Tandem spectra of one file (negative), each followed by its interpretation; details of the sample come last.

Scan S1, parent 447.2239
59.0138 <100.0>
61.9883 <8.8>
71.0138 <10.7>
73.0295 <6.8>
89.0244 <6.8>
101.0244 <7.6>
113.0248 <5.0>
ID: The ion is C21H35O10-. Likely class: Prenol lipids. Estimated probability 1.00. Energy setting: 27.5.
Peaks: 113.0248 = C5H5O3-; 101.0244 = C4H5O3-; 89.0244 = C3H5O3-; 73.0295 = C3H5O2-; 71.0138 = C3H3O2-; 59.0138 = C2H3O2-

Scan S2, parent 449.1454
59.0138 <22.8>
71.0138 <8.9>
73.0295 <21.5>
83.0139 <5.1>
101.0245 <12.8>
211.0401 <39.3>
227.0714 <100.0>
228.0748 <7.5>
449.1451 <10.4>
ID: The ion is C22H25O10-. Estimated probability 0.98. Energy setting: 27.5.
Peaks: 449.1451 = C22H25O10- (precursor); 227.0714 = C14H11O3-; 211.0401 = C13H7O3-; 101.0245 = C4H5O3-; 83.0139 = C4H3O2-; 73.0295 = C3H5O2-; 71.0138 = C3H3O2-; 59.0138 = C2H3O2-

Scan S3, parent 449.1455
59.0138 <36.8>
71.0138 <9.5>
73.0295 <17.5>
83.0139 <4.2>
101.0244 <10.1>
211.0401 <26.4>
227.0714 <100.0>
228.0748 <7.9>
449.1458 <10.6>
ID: The ion is C22H25O10-. Estimated probability 0.98. Energy setting: 27.5.
Peaks: 449.1458 = C22H25O10- (precursor); 227.0714 = C14H11O3-; 211.0401 = C13H7O3-; 101.0244 = C4H5O3-; 83.0139 = C4H3O2-; 73.0295 = C3H5O2-; 71.0138 = C3H3O2-; 59.0138 = C2H3O2-

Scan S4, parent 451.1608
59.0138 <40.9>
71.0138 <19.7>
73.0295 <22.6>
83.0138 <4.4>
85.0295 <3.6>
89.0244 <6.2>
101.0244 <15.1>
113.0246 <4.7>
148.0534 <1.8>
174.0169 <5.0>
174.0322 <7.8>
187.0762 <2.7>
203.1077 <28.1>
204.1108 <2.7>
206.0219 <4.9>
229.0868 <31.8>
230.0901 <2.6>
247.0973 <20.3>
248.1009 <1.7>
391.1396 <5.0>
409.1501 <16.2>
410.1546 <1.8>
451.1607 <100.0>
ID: The ion is C22H27O10-. Estimated probability 0.99. Energy setting: 27.5.
Peaks: 451.1607 = C22H27O10- (precursor); 409.1501 = C20H25O9- (C2H2O lost); 391.1396 = C20H23O8- (C2H4O2 lost); 247.0973 = C14H15O4-; 229.0868 = C14H13O3-; 206.0219 = C10H6O5-•; 203.1077 = C13H15O2-; 187.0762 = C12H11O2-; 174.0322 = C10H6O3-•; 174.0169 = C6H6O6-•; 113.0246 = C5H5O3-; 101.0244 = C4H5O3-; 89.0244 = C3H5O3-; 85.0295 = C4H5O2-; 83.0138 = C4H3O2-; 73.0295 = C3H5O2-; 71.0138 = C3H3O2-; 59.0138 = C2H3O2-

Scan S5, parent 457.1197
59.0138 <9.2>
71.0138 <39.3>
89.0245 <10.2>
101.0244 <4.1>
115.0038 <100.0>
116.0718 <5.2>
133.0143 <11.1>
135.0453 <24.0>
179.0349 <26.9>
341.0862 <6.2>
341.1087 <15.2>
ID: C16H25O15-; most likely C16H26O15 as [M-H]-. No structure assigned. Estimated probability 0.94. Energy setting: 27.5.
Peaks: 341.1087 = C12H21O11-; 179.0349 = C9H7O4-; 135.0453 = C8H7O2-; 133.0143 = C4H5O5-; 115.0038 = C4H3O4-; 101.0244 = C4H5O3-; 89.0245 = C3H5O3-; 71.0138 = C3H3O2-; 59.0138 = C2H3O2-
Ranked candidates for C16H26O15 [M-H]-: O=C(O)CC(O)C(=O)OCC1OC(OC2(CO)OC(CO)C(O)C2O)C(O)C(O)C1O (in silico) 7%; O=C(O)CC(OCC1OC(OC2(CO)OC(CO)C(O)C2O)C(O)C(O)C1O)C(=O)O (in silico) 6%; O=C(O)CC(O)C(=O)OCC1(OC2OC(CO)C(O)C(O)C2O)OC(CO)C(O)C1O 6%; not listed 81%

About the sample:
Source given for the study: Ficus carica
Mass spectrometer: Q Exactive
Dataset: Reference metabolome of Ficus carica, several tissues, redundant spectra removed
